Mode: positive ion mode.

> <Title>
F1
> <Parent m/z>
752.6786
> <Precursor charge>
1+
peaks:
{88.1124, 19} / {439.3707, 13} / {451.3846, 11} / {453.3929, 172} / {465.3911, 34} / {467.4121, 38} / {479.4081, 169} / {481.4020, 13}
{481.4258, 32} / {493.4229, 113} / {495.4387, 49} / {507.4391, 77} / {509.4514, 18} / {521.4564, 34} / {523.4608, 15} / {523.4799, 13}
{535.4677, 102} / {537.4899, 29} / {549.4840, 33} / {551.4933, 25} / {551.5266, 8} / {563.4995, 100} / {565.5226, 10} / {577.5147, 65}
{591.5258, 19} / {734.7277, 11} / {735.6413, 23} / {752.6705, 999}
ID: The ion is C46H90NO6+. Class: Glycerolipids. Estimated probability 1.00. Observed at 9.7 min.
Peaks:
  453.3929 = C28H53O4+
  465.3911 = C29H53O4+
  467.4121 = C29H55O4+
  479.4081 = C30H55O4+
  481.4258 = C30H57O4+
  493.4229 = C31H57O4+
  495.4387 = C31H59O4+
  507.4391 = C32H59O4+
  521.4564 = C33H61O4+
  537.4899 = C34H65O4+
  549.4840 = C35H65O4+
  563.4995 = C36H67O4+ (loss of C10H23NO2)
  565.5226 = C36H69O4+ (loss of C10H21NO2)
  577.5147 = C37H69O4+ (loss of C9H21NO2)
  591.5258 = C37H69NO4+•
  752.6705 = C46H90NO6+ precursor

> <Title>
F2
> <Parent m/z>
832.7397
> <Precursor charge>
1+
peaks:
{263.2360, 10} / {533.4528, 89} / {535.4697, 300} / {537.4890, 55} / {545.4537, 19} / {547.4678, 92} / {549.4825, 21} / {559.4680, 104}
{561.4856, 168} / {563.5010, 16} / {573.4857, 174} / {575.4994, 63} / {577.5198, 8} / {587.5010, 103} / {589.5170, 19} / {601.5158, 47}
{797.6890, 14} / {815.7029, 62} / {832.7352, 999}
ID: The ion is C52H98NO6+. Estimated probability 1.00. Observed at 10.0 min.
Peaks:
  533.4528 = C34H61O4+
  535.4697 = C34H63O4+
  537.4890 = C34H65O4+
  545.4537 = C35H61O4+
  547.4678 = C35H63O4+
  559.4680 = C36H63O4+
  561.4856 = C36H65O4+
  563.5010 = C36H67O4+
  573.4857 = C37H65O4+
  575.4994 = C37H67O4+
  587.5010 = C38H67O4+
  589.5170 = C38H69O4+
  601.5158 = C39H69O4+
  832.7352 = C52H98NO6+ precursor

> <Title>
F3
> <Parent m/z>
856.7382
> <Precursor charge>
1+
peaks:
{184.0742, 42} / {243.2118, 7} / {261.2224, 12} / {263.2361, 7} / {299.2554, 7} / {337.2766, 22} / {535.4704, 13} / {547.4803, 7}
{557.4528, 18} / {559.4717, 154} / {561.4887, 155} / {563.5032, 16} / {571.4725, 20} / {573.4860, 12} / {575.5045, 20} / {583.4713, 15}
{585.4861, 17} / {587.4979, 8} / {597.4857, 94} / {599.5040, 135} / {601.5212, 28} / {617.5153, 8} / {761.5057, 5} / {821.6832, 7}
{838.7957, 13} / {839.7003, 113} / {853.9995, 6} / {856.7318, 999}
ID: The ion is C54H98NO6+. Class: Glycerolipids. Estimated probability 1.00. Observed at 9.9 min.
Peaks:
  184.0742 = C12H10NO+
  243.2118 = C18H27+
  261.2224 = C18H29O+
  263.2361 = C18H31O+
  337.2766 = C24H35N+•
  535.4704 = C34H63O4+
  557.4528 = C36H61O4+
  559.4717 = C36H63O4+
  561.4887 = C36H65O4+
  563.5032 = C36H67O4+
  571.4725 = C37H63O4+
  573.4860 = C37H65O4+
  575.5045 = C37H67O4+
  583.4713 = C38H63O4+
  585.4861 = C38H65O4+
  597.4857 = C39H65O4+
  599.5040 = C39H67O4+
  601.5212 = C39H69O4+
  617.5153 = C39H69O5+
  856.7318 = C54H98NO6+ precursor

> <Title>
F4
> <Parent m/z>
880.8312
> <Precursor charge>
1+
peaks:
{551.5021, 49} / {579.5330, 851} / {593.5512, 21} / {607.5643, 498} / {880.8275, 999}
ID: triacylglycerol; TG 52:0; C55H106O6; [M+NH4]+. Observed at 11.0 min.
Peaks:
  551.5021 = C35H67O4+
  579.5330 = C37H71O4+
  607.5643 = C39H75O4+
  880.8275 = C55H110NO6+ precursor

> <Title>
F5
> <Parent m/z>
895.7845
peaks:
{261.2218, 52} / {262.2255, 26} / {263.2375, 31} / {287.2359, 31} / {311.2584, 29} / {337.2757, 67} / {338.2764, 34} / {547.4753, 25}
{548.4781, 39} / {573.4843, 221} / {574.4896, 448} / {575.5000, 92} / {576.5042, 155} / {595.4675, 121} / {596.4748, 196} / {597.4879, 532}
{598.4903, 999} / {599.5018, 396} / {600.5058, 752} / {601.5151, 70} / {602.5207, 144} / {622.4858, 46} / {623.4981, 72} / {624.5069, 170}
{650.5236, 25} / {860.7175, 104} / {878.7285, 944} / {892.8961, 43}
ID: Unknown. Observed at 9.9 min.

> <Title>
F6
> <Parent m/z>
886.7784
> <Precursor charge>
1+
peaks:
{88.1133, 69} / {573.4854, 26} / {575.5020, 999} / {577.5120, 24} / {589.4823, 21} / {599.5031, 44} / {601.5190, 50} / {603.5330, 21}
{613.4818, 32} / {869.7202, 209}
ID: C56H104NO6+; most likely C56H100O6 as [M+NH4]+. No structure assigned. Estimated probability 0.99. Observed at 9.7 min.
Peaks:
  575.5020 = C37H67O4+
  599.5031 = C39H67O4+
  601.5190 = C39H69O4+

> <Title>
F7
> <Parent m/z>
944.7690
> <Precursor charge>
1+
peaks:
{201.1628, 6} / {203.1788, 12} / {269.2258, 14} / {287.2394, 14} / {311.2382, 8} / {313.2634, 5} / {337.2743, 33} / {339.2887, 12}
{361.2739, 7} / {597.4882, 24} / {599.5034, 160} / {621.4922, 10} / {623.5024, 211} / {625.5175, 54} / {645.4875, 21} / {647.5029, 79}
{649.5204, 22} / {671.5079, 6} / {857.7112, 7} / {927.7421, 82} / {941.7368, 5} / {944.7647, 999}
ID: Lipid: TG 58:10 (C61H98O6, [M+NH4]+). Sum composition; the individual chains are not resolved. Observed at 9.9 min.
Peaks:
  203.1788 = C15H23+
  269.2258 = C20H29+
  337.2743 = C21H37O3+
  339.2887 = C21H39O3+
  597.4882 = C39H65O4+
  599.5034 = C39H67O4+
  621.4922 = C41H65O4+
  623.5024 = C41H67O4+
  625.5175 = C41H69O4+
  645.4875 = C43H65O4+
  647.5029 = C43H67O4+
  649.5204 = C43H69O4+
  927.7421 = C61H99O6+ (loss of NH3)
  944.7647 = C61H102NO6+ precursor

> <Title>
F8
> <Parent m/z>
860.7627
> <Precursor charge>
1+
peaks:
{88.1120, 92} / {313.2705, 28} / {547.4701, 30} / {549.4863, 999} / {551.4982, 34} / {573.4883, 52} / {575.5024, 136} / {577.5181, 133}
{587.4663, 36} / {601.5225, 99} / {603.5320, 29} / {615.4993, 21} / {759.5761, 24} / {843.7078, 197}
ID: C54H102NO6+; most likely C54H98O6 as [M+NH4]+. No structure assigned. Estimated probability 0.95. Observed at 9.7 min.
Peaks:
  549.4863 = C35H65O4+
  573.4883 = C37H65O4+
  575.5024 = C37H67O4+
  577.5181 = C37H69O4+
  601.5225 = C39H69O4+

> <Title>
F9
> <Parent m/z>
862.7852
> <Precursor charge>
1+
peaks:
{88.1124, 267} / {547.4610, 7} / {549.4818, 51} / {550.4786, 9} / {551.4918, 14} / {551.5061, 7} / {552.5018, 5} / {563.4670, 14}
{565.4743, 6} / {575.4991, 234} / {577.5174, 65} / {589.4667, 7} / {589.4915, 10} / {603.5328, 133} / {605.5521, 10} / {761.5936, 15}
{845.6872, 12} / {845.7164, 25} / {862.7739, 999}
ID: The ion is C54H104NO6+. Estimated probability 0.98. Observed at 9.8 min.
Peaks:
  563.4670 = C35H63O5+
  575.4991 = C37H67O4+
  577.5174 = C37H69O4+
  603.5328 = C39H71O4+

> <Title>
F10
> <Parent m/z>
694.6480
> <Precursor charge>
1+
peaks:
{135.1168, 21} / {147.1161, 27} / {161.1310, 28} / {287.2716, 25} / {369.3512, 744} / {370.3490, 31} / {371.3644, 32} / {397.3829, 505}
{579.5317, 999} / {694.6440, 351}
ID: Level 3: CE 20:2 | C47H80O2 | [M+NH4]+. Observed at 11.0 min.
Peaks:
  369.3512 = C27H45+
  397.3829 = C29H49+
  694.6440 = C47H84NO2+ precursor

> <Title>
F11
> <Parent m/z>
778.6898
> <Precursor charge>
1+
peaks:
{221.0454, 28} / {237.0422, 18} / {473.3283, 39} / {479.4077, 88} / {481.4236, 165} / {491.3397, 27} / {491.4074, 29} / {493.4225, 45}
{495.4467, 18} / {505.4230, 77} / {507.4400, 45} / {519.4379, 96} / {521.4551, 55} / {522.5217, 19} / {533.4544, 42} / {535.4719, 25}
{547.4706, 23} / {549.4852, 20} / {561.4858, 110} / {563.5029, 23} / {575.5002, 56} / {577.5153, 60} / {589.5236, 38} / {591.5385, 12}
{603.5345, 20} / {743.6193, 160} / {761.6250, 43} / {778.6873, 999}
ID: The ion is C48H92NO6+. Estimated probability 1.00. Observed at 9.7 min.
Peaks:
  479.4077 = C30H55O4+
  481.4236 = C30H57O4+
  491.4074 = C31H55O4+
  493.4225 = C31H57O4+
  505.4230 = C32H57O4+
  507.4400 = C32H59O4+
  519.4379 = C33H59O4+
  521.4551 = C33H61O4+
  522.5217 = C34H68NO2+
  533.4544 = C34H61O4+
  535.4719 = C34H63O4+
  547.4706 = C35H63O4+
  549.4852 = C35H65O4+
  561.4858 = C36H65O4+
  563.5029 = C36H67O4+
  575.5002 = C37H67O4+
  577.5153 = C37H69O4+
  591.5385 = C38H71O4+ (loss of C10H21NO2)
  603.5345 = C39H71O4+ (loss of C9H21NO2)
  778.6873 = C48H92NO6+ precursor

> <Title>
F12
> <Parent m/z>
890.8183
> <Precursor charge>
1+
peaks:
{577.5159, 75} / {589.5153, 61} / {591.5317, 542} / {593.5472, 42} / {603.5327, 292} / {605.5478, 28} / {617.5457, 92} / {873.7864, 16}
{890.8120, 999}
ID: [M+NH4]+ of TG 53:2, C56H104O6 (rule-based lipid annotation). Only the total of carbons and double bonds is known. Observed at 10.8 min.
Peaks:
  577.5159 = C37H69O4+
  589.5153 = C38H69O4+
  591.5317 = C38H71O4+
  593.5472 = C38H73O4+
  603.5327 = C39H71O4+
  605.5478 = C39H73O4+
  617.5457 = C40H73O4+
  890.8120 = C56H108NO6+ precursor

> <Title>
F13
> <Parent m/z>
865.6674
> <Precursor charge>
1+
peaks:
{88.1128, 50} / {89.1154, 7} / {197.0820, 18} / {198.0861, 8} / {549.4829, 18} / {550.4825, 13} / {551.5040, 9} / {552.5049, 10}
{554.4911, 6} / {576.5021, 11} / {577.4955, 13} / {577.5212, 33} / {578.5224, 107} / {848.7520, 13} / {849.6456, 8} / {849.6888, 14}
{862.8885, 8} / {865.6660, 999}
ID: Tentative composition C53H94KO6+. Observed at 10.0 min.
Peaks:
  197.0820 = C10H13O4+
  549.4829 = C37H66K+
  551.5040 = C35H67O4+
  576.5021 = C39H69K+•
  577.5212 = C37H69O4+
  865.6660 = C53H94KO6+ precursor

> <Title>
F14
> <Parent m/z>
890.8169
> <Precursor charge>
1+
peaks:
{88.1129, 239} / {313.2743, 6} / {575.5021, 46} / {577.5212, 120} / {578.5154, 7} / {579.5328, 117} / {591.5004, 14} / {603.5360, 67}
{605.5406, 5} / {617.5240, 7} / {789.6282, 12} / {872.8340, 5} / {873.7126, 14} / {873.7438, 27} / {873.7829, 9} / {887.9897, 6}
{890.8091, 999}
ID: The ion is C56H108NO6+. Estimated probability 0.98. Observed at 10.2 min.
Peaks:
  575.5021 = C37H67O4+
  577.5212 = C37H69O4+
  579.5328 = C37H71O4+
  591.5004 = C37H67O5+
  603.5360 = C39H71O4+
  890.8091 = C56H108NO6+ precursor

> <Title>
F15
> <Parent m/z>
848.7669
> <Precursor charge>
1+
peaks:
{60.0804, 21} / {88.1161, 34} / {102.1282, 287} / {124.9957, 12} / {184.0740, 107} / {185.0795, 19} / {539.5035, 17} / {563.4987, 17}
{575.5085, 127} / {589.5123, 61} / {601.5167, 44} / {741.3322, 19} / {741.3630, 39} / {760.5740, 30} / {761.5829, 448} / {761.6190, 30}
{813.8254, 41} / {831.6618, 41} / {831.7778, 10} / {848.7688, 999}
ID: The ion is best explained as C53H102NO6+. Observed at 9.6 min.
Peaks:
  60.0804 = C3H10N+
  102.1282 = C6H16N+
  184.0740 = C9H12O4+•
  848.7688 = C53H102NO6+ precursor

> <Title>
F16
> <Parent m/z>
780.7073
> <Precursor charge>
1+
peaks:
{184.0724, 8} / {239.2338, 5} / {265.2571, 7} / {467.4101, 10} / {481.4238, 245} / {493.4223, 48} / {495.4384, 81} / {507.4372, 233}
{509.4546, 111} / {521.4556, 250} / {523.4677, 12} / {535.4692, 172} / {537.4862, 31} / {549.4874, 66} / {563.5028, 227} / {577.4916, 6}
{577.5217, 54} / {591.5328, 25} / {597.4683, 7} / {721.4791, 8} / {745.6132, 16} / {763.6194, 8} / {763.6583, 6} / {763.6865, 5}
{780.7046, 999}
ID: Lipid: TG 45:1 (C48H90O6, [M+NH4]+). Only the total of carbons and double bonds is known. Observed at 9.9 min.
Peaks:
  467.4101 = C29H55O4+
  481.4238 = C30H57O4+
  493.4223 = C31H57O4+
  495.4384 = C31H59O4+
  507.4372 = C32H59O4+
  509.4546 = C32H61O4+
  521.4556 = C33H61O4+
  535.4692 = C34H63O4+
  537.4862 = C34H65O4+
  549.4874 = C35H65O4+
  563.5028 = C36H67O4+
  577.5217 = C37H69O4+
  591.5328 = C38H71O4+ (loss of C10H23NO2)
  780.7046 = C48H94NO6+ precursor

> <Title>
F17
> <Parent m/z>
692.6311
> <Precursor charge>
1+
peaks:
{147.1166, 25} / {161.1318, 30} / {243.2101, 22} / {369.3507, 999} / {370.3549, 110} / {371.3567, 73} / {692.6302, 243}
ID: cholesteryl ester; CE 20:3; C47H78O2; [M+NH4]+. Observed at 10.8 min.
Peaks:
  369.3507 = C27H45+
  692.6302 = C47H82NO2+ precursor

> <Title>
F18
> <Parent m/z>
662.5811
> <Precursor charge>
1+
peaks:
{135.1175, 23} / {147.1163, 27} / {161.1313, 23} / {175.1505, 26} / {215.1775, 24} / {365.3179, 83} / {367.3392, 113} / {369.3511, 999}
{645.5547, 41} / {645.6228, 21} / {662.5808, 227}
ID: Tentative: CE 18:4 (C45H72O2, [M+NH4]+). Observed at 10.3 min.
Peaks:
  135.1175 = C10H15+
  147.1163 = C11H15+
  161.1313 = C12H17+
  365.3179 = C27H41+
  369.3511 = C27H45+
  662.5808 = C45H76NO2+ precursor

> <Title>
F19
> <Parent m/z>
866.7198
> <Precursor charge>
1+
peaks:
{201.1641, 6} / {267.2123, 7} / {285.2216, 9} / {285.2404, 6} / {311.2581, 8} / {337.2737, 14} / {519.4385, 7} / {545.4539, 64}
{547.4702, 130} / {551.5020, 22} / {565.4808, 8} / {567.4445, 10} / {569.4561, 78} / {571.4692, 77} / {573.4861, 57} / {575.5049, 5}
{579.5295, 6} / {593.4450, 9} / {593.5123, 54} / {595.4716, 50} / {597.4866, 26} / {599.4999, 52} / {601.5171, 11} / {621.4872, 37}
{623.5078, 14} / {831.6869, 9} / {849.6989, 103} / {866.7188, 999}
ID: triacylglycerol; TG 52:7; C55H92O6; [M+NH4]+. Observed at 9.7 min.
Peaks:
  201.1641 = C15H21+
  267.2123 = C20H27+
  285.2216 = C20H29O+
  285.2404 = C17H33O3+
  311.2581 = C19H35O3+
  337.2737 = C21H37O3+
  519.4385 = C33H59O4+
  545.4539 = C35H61O4+
  547.4702 = C35H63O4+
  551.5020 = C35H67O4+
  565.4808 = C35H65O5+
  567.4445 = C37H59O4+
  569.4561 = C37H61O4+
  571.4692 = C37H63O4+
  573.4861 = C37H65O4+
  575.5049 = C37H67O4+
  593.5123 = C37H69O5+
  595.4716 = C39H63O4+
  597.4866 = C39H65O4+
  599.4999 = C39H67O4+
  601.5171 = C39H69O4+
  621.4872 = C41H65O4+
  623.5078 = C41H67O4+
  831.6869 = C55H91O5+ (loss of H2O + NH3)
  849.6989 = C55H93O6+ (loss of NH3)
  866.7188 = C55H96NO6+ precursor

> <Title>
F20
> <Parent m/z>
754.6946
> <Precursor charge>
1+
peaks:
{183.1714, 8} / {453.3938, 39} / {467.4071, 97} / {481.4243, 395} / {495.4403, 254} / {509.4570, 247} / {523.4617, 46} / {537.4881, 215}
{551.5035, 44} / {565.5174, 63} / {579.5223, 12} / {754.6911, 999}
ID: Level 3: TG 43:0 | C46H88O6 | [M+NH4]+. Observed at 9.9 min.
Peaks:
  453.3938 = C28H53O4+
  467.4071 = C29H55O4+
  481.4243 = C30H57O4+
  495.4403 = C31H59O4+
  509.4570 = C32H61O4+
  537.4881 = C34H65O4+
  551.5035 = C35H67O4+
  565.5174 = C36H69O4+ (loss of C10H23NO2)
  754.6911 = C46H92NO6+ precursor

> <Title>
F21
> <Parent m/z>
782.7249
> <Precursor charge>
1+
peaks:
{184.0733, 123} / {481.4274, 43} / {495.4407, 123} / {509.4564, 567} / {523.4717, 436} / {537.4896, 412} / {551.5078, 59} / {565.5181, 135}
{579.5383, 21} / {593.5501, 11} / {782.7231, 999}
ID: Lipid: TG 45:0 (C48H92O6, [M+NH4]+). Observed at 10.2 min.
Peaks:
  481.4274 = C30H57O4+
  495.4407 = C31H59O4+
  509.4564 = C32H61O4+
  523.4717 = C33H63O4+
  537.4896 = C34H65O4+
  565.5181 = C36H69O4+
  782.7231 = C48H96NO6+ precursor

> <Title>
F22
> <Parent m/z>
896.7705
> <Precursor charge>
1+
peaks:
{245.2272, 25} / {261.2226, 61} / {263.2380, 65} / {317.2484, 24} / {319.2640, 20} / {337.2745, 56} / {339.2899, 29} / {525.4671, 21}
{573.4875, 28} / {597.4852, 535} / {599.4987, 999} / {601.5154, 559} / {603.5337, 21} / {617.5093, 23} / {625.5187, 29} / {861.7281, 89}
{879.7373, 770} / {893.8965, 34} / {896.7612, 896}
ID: Lipid: TG 54:6 (C57H98O6, [M+NH4]+). Sum composition; the individual chains are not resolved. Observed at 10.0 min.
Peaks:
  261.2226 = C18H29O+
  263.2380 = C18H31O+
  337.2745 = C21H37O3+
  597.4852 = C39H65O4+
  599.4987 = C39H67O4+
  601.5154 = C39H69O4+
  861.7281 = C57H97O5+ (loss of H2O + NH3)
  879.7373 = C57H99O6+ (loss of NH3)
  896.7612 = C57H102NO6+ precursor

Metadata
Study design: Lipidomics of retinal exudates in Coats disease, comparing subretinal fluid and cyst/blood-derived material with plasma from patients and a control. Pooled plasma, lipid standards and experiment pools serve as quality and reference samples.
This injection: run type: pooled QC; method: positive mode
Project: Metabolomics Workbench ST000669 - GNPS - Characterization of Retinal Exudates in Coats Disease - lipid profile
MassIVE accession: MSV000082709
